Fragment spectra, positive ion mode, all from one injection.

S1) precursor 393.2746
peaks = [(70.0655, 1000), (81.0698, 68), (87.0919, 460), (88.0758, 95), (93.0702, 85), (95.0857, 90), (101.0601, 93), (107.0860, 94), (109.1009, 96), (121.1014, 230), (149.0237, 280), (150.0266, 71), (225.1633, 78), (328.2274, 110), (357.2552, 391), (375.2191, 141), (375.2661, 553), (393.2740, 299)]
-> Ion C22H37N2O4+, likely [M+H]+ of C22H36N2O4; structure open. (p = 0.82). RT 4.2 min.
Peaks:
70.0655 C4H8N+
81.0698 C6H9+
87.0919 C4H11N2+
88.0758 C4H10NO+
93.0702 C7H9+
95.0857 C7H11+
101.0601 C5H9O2+
107.0860 C8H11+
109.1009 C8H13+
121.1014 C9H13+
149.0237 C8H5O3+
328.2274 C21H30NO2+
357.2552 C22H33N2O2+
375.2661 C22H35N2O3+
393.2740 precursor

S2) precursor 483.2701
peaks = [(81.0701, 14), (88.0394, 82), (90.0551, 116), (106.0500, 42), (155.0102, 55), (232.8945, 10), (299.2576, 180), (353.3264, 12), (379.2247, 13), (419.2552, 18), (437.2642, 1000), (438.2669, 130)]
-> Formula C24H38N2O8 ([M+H]+), rings plus double bonds: 7. No structure assigned. RT 5.7 min.
Peaks:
88.0394 C3H6NO2+
90.0551 C3H8NO2+
106.0500 C3H8NO3+
299.2576 C18H35O3+
437.2642 C23H37N2O6+

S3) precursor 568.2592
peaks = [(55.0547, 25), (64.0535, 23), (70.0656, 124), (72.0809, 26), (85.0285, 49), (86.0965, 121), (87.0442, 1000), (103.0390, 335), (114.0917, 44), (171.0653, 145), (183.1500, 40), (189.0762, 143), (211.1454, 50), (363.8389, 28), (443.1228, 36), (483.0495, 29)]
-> Ion C24H42NO14+, likely [M+NH4]+ of C24H38O14; structure open. (p = 0.95). RT 3.9 min.
Peaks:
85.0285 C4H5O2+
87.0442 C4H7O2+
103.0390 C4H7O3+
171.0653 C8H11O4+
189.0762 C8H13O5+

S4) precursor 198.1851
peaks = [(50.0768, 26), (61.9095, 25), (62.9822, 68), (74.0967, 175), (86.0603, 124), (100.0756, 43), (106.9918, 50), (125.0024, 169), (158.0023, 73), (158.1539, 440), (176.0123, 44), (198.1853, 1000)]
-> Composition C12H24NO+; not identified further. (p = 0.94). RT 5.5 min.
Peaks:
74.0967 C4H12N+
86.0603 C4H8NO+
100.0756 C5H10NO+
158.1539 C9H20NO+
198.1853 precursor

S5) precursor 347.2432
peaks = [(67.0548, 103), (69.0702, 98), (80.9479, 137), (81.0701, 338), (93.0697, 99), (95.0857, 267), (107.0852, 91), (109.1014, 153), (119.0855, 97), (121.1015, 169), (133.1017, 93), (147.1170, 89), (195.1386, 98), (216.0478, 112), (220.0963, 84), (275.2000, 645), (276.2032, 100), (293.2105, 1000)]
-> Ion C18H35O6+, likely [M+H]+ of C18H34O6; structure open. (p = 0.96). RT 4.3 min.
Peaks:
67.0548 C5H7+
69.0702 C5H9+
81.0701 C6H9+
93.0697 C7H9+
95.0857 C7H11+
107.0852 C8H11+
109.1014 C8H13+
119.0855 C9H11+
121.1015 C9H13+
133.1017 C10H13+
147.1170 C11H15+
275.2000 C18H27O2+
293.2105 C18H29O3+

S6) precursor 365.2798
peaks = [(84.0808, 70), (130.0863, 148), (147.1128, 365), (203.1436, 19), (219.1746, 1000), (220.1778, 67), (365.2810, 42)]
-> Ion C21H37N2O3+, likely [M+H]+ of C21H36N2O3; structure open. (p = 0.99). RT 3.6 min.
Peaks:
84.0808 C5H10N+
130.0863 C6H12NO2+
147.1128 C6H15N2O2+
219.1746 C15H23O+
365.2810 precursor
Chance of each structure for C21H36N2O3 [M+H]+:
CC(C)(C)c1cc(CNCCCCC(N)C(=O)O)cc(C(C)(C)C)c1O (in silico) 0.20
something else 0.80

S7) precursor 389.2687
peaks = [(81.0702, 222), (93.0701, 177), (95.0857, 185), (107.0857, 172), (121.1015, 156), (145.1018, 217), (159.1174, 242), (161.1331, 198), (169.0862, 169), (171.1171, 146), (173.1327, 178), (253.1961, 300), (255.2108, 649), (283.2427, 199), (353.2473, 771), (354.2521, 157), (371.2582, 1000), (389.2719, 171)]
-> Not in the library, but it fragments like Digitoxigenin (CC12CCC(O)CC1CCC1C2CCC2(C)C(C3=CC(=O)OC3)CCC12O) offset by +14.0157 = +CH2. (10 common, 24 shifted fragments) Formula C24H36O4, [M+H]+. The formula is firmer than the structure. RT 4.2 min.
Peaks:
81.0702 C6H9+
93.0701 C7H9+
95.0857 C7H11+
107.0857 C8H11+
121.1015 C9H13+
145.1018 C11H13+
159.1174 C12H15+
161.1331 C12H17+
171.1171 C13H15+
173.1327 C13H17+
353.2473 C24H33O2+
371.2582 C24H35O3+
389.2719 precursor

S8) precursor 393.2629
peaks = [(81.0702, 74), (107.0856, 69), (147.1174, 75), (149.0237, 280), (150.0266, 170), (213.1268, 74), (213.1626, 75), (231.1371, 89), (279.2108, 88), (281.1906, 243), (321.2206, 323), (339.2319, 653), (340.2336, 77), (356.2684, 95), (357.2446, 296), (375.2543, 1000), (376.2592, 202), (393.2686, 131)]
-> Composition C23H37O5+; not identified further. (p = 1.00). RT 4.3 min.
Peaks:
81.0702 C6H9+
107.0856 C8H11+
147.1174 C11H15+
149.0237 C8H5O3+
213.1268 C15H17O+
231.1371 C15H19O2+
279.2108 C21H27+
281.1906 C20H25O+
321.2206 C23H29O+
339.2319 C23H31O2+
375.2543 C23H35O4+
393.2686 precursor

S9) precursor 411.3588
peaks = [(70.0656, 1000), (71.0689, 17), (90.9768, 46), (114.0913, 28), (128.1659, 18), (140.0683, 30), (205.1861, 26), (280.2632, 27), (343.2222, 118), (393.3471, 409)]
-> Ion formula probably C24H47N2O3+. (p = 0.61). RT 7.2 min.
Peaks:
70.0656 C4H8N+
393.3471 C24H45N2O2+

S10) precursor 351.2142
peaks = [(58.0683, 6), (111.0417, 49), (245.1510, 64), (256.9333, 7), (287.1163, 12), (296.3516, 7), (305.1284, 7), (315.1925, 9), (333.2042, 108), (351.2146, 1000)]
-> Ion C18H32NaO5+, likely [M+Na]+ of C18H32O5; structure open. (p = 0.95). RT 4.5 min.
Peaks:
111.0417 C4H8NaO2+
245.1510 C14H22NaO2+
333.2042 C18H30NaO4+
351.2146 precursor

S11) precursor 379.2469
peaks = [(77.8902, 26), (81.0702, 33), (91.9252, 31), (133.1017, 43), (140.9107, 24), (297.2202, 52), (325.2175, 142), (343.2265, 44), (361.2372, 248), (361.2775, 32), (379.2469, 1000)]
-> Ion formula probably C22H35O5+. (p = 0.88). RT 4.2 min.
Peaks:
81.0702 C6H9+
133.1017 C10H13+
297.2202 C21H29O+
325.2175 C22H29O2+
343.2265 C22H31O3+
361.2372 C22H33O4+
379.2469 precursor
Chance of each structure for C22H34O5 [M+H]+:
8-iso-16-cyclohexyl-tetranor Prostaglandin E2, O=C(O)CCCC=CCC1C(=O)CC(O)C1C=CC(O)CC1CCCCC1 0.27
CCCCCCC1C=CC(CCCCCCCC(=O)O)C2C(=O)OC(=O)C12 0.09
CC12CC(=O)C3C(CCC4CC(O)CCC43C)C1CCC2C(CO)=C(O)O 0.04
something else 0.60

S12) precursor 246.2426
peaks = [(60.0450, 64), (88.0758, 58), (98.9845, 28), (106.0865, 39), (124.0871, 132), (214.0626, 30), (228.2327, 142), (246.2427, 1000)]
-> Composition C14H32NO2+; not identified further. (p = 0.99). RT 4.8 min.
Peaks:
228.2327 C14H30NO+
246.2427 precursor
